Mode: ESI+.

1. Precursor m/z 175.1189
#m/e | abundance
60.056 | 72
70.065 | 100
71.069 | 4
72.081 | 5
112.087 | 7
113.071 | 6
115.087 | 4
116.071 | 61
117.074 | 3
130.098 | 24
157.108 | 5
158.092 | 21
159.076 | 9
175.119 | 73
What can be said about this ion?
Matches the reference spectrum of Arginine. Formula C6H14N4O2, ion [M+H]+, structure N=C(N)NCCCC(N)C(=O)O. A positional isomer or stereoisomer could give the same spectrum. tR 16 s.
Peak formulas, by exact mass: 70.065 = C4H8N+ (loss of C2H7N3O2) | 72.081 = C4H10N+ (loss of C2H5N3O2) | 112.087 = C5H10N3+ (loss of CH5NO2) | 113.071 = C5H9N2O+ (loss of CH6N2O) | 115.087 = C5H11N2O+ (loss of CH4N2O) | 116.071 = C5H10NO2+ from *CCCC(N)C(=O)O | 130.098 = C5H12N3O+ (loss of CH3NO) | 157.108 = C6H13N4O+ (loss of H2O) | 158.092 = C6H12N3O2+ (loss of NH3) | 175.119 = C6H15N4O2+ precursor

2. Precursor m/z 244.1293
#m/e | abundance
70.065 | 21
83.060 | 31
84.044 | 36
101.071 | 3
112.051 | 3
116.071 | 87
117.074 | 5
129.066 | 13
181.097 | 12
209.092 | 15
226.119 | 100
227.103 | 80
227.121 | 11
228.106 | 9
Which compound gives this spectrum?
Ion formula C10H18N3O4+; adduct and structure open. Likely class: Carboxylic acids and derivatives. Estimated probability 1.00. tR 17 s.
Peak formulas, by exact mass: 70.065 = C4H8N+ (loss of C6H10N2O4) | 83.060 = C4H7N2+ (loss of C6H11NO4) | 84.044 = C4H6NO+ (loss of C6H12N2O3) | 116.071 = C5H10NO2+ (loss of C5H8N2O2) | 129.066 = C5H9N2O2+ (loss of C5H9NO2) | 181.097 = C9H13N2O2+ (loss of CH5NO2) | 209.092 = C10H13N2O3+ (loss of H2O + NH3) | 226.119 = C10H16N3O3+ (loss of H2O) | 227.103 = C10H15N2O4+ (loss of NH3)

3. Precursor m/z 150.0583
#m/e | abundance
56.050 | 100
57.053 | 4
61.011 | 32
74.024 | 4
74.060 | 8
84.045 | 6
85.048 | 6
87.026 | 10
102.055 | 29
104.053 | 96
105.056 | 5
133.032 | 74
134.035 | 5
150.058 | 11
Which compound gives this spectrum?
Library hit: Methionine; C5H11NO2S; [M+H]+; CSCCC(N)C(=O)O. tR 17 s.
Peak formulas, by exact mass: 56.050 = C3H6N+ (loss of C2H6O2S) | 61.011 = C2H5S+ (loss of C3H7NO2) | 74.024 = C2H4NO2+ (loss of C3H8S) | 74.060 = C3H8NO+ (loss of C2H4OS) | 84.045 = C4H6NO+ (loss of CH6OS) | 87.026 = C4H7S+ (loss of CH5NO2) | 102.055 = C4H8NO2+ (loss of CH4S) | 104.053 = C4H10NS+ (loss of CH2O2) | 133.032 = C5H9O2S+ (loss of NH3) | 150.058 = C5H12NO2S+ precursor

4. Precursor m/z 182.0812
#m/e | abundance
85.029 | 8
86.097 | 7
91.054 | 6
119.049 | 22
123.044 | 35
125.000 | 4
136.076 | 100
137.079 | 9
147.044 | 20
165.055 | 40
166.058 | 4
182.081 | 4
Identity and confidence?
C9H11NO3, seen as [M+H]+. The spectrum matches Tyrosine, C(=O)(O)C(N)Cc1ccc(O)cc1 (MSI level 2). tR 18 s.
Peak formulas, by exact mass: 91.054 = C7H7+ (loss of C2H5NO3) | 119.049 = C8H7O+ (loss of CH5NO2) | 123.044 = C7H7O2+ (loss of C2H5NO) | 136.076 = C8H10NO+ (loss of CH2O2) | 147.044 = C9H7O2+ (loss of H2O + NH3) | 165.055 = C9H9O3+ (loss of NH3) | 182.081 = C9H12NO3+ precursor

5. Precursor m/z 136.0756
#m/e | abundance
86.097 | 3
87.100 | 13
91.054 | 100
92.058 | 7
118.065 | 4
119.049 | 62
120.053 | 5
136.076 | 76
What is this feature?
Ion formula C8H10NO+; adduct and structure open. May be an in-source fragment. Estimated probability 1.00. tR 20 s.
Peak formulas, by exact mass: 91.054 = C7H7+ (loss of CH3NO) | 119.049 = C8H7O+ (loss of NH3) | 136.076 = C8H10NO+ precursor

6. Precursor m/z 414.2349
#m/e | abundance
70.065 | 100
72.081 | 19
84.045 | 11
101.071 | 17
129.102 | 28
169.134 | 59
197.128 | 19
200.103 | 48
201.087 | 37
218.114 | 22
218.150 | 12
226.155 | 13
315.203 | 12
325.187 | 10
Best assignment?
Likely formula C18H31N5O6 ([M+H]+, ion C18H32N5O6+). Estimated probability 0.91. tR 21 s.
Peak formulas, by exact mass: 70.065 = C4H8N+ | 72.081 = C4H10N+ | 84.045 = C4H6NO+ | 101.071 = C4H9N2O+ | 129.102 = C6H13N2O+ | 169.134 = C9H17N2O+ | 197.128 = C10H17N2O2+ | 200.103 = C8H14N3O3+ | 201.087 = C8H13N2O4+ | 218.114 = C8H16N3O4+ (loss of C10H16N2O2) | 218.150 = C9H20N3O3+ (loss of C9H12N2O3) | 226.155 = C11H20N3O2+ (loss of C7H12N2O4) | 315.203 = C14H27N4O4+ (loss of C4H5NO2) | 325.187 = C15H25N4O4+ (loss of C3H7NO2)
Possible structures for C18H31N5O6 [M+H]+ (probability): CC(NC(=O)C(CCC(N)=O)NC(=O)C(NC(=O)C1CCCN1)C(C)C)C(=O)O (in silico) (0.22) | other (0.78)

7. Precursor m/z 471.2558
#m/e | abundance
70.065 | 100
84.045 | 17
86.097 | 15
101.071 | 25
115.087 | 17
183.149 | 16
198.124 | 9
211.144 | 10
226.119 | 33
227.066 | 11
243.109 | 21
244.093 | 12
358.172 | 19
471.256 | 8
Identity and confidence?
Likely formula C20H34N6O7 ([M+H]+, ion C20H35N6O7+). Likely class: Polypeptides. Estimated probability 0.99. tR 22 s.
Peak formulas, by exact mass: 70.065 = C4H8N+ | 84.045 = C4H6NO+ | 86.097 = C5H12N+ | 101.071 = C4H9N2O+ | 115.087 = C5H11N2O+ | 183.149 = C10H19N2O+ | 198.124 = C9H16N3O2+ | 211.144 = C11H19N2O2+ | 226.119 = C10H16N3O3+ | 227.066 = C9H11N2O5+ | 243.109 = C9H15N4O4+ | 244.093 = C9H14N3O5+ | 358.172 = C14H24N5O6+ (loss of C6H11NO) | 471.256 = C20H35N6O7+ precursor

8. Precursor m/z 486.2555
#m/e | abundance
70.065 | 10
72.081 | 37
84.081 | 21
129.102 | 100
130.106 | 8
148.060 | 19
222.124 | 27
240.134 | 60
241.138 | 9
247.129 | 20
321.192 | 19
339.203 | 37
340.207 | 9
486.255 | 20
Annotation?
Likely formula C21H35N5O8 ([M+H]+, ion C21H36N5O8+). Estimated probability 0.92. tR 29 s.
Peak formulas, by exact mass: 70.065 = C4H8N+ | 72.081 = C4H10N+ | 84.081 = C5H10N+ | 129.102 = C6H13N2O+ | 148.060 = C5H10NO4+ | 222.124 = C11H16N3O2+ | 240.134 = C11H18N3O3+ | 247.129 = C10H19N2O5+ | 321.192 = C16H25N4O3+ (loss of C5H11NO5) | 339.203 = C16H27N4O4+ (loss of C5H9NO4) | 486.255 = C21H36N5O8+ precursor
Possible structures for C21H35N5O8 [M+H]+ (probability): CC(C)C(NC(=O)C(CCCCN)NC(=O)C1CCC(=O)N1)C(=O)NC(CCC(=O)O)C(=O)O (in silico) (0.17) | other (0.83)

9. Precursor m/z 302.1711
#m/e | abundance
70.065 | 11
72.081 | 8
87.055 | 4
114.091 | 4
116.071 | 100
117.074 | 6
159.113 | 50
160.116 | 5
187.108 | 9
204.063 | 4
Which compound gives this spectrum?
Ion formula C13H24N3O5+; adduct and structure open. Likely class: Carboxylic acids and derivatives. May be an in-source fragment. Estimated probability 1.00. tR 30 s.
Peak formulas, by exact mass: 70.065 = C4H8N+ | 72.081 = C4H10N+ | 87.055 = C3H7N2O+ | 116.071 = C5H10NO2+ (loss of C8H14N2O3) | 159.113 = C7H15N2O2+ (loss of C6H9NO3) | 187.108 = C8H15N2O3+ (loss of C5H9NO2)

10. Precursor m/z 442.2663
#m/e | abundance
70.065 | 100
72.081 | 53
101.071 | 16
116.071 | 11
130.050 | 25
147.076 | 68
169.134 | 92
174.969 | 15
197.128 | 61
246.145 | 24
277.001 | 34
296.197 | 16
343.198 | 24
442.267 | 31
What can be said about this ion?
Likely formula C20H35N5O6 ([M+H]+, ion C20H36N5O6+). Estimated probability 0.98. tR 31 s.
Peak formulas, by exact mass: 70.065 = C4H8N+ | 72.081 = C4H10N+ | 101.071 = C4H9N2O+ | 116.071 = C5H10NO2+ | 130.050 = C5H8NO3+ | 147.076 = C5H11N2O3+ | 169.134 = C9H17N2O+ | 197.128 = C10H17N2O2+ | 246.145 = C10H20N3O4+ (loss of C10H16N2O2) | 296.197 = C15H26N3O3+ (loss of C5H10N2O3) | 343.198 = C15H27N4O5+ (loss of C5H9NO) | 442.267 = C20H36N5O6+ precursor
Possible structures for C20H35N5O6 [M+H]+ (probability): CC(C)C(N)C(=O)N1CCCC1C(=O)NC(C(=O)NC(CCC(N)=O)C(=O)O)C(C)C (in silico) (0.18) | other (0.82)

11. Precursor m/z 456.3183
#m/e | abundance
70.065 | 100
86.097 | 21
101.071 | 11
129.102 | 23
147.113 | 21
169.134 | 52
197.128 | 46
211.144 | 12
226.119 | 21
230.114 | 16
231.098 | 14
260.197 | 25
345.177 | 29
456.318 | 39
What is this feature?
Likely formula C22H41N5O5 ([M+H]+, ion C22H42N5O5+). Likely class: Polypeptides. Estimated probability 0.94. tR 33 s.
Peak formulas, by exact mass: 70.065 = C4H8N+ | 86.097 = C5H12N+ | 101.071 = C4H9N2O+ | 129.102 = C6H13N2O+ | 147.113 = C6H15N2O2+ | 169.134 = C9H17N2O+ | 197.128 = C10H17N2O2+ | 211.144 = C11H19N2O2+ | 226.119 = C10H16N3O3+ | 230.114 = C9H16N3O4+ | 231.098 = C9H15N2O5+ | 260.197 = C12H26N3O3+ (loss of C10H16N2O2) | 456.318 = C22H42N5O5+ precursor
Possible structures for C22H41N5O5 [M+H]+ (probability): CC(C)CC(NC(=O)C(NC(=O)C1CCCN1)C(C)C)C(=O)NC(CCCCN)C(=O)O (in silico) (0.06) | CCC(C)C(NC(=O)C(NC(=O)C1CCCN1)C(C)C)C(=O)NC(CCCCN)C(=O)O (in silico) (0.04) | other (0.90)

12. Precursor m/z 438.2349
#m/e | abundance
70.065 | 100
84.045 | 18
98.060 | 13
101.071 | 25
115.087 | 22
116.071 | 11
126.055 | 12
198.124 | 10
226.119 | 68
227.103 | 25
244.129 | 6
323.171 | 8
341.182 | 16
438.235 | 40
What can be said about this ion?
Likely formula C20H31N5O6 ([M+H]+, ion C20H32N5O6+). Likely class: Polypeptides. Estimated probability 1.00. tR 34 s.
Peak formulas, by exact mass: 70.065 = C4H8N+ | 84.045 = C4H6NO+ | 98.060 = C5H8NO+ | 101.071 = C4H9N2O+ | 115.087 = C5H11N2O+ | 116.071 = C5H10NO2+ | 126.055 = C6H8NO2+ | 198.124 = C9H16N3O2+ | 226.119 = C10H16N3O3+ | 227.103 = C10H15N2O4+ | 244.129 = C10H18N3O4+ (loss of C10H14N2O2) | 323.171 = C15H23N4O4+ (loss of C5H9NO2) | 341.182 = C15H25N4O5+ (loss of C5H7NO) | 438.235 = C20H32N5O6+ precursor
Possible structures for C20H31N5O6 [M+H]+ (probability): NC(=O)CCC(NC(=O)C1CCCN1C(=O)C1CCCN1)C(=O)N1CCCC1C(=O)O (in silico) (0.22) | other (0.78)

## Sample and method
Organism: Homo sapiens
Instrument: Q Exactive
This injection: material: human milk
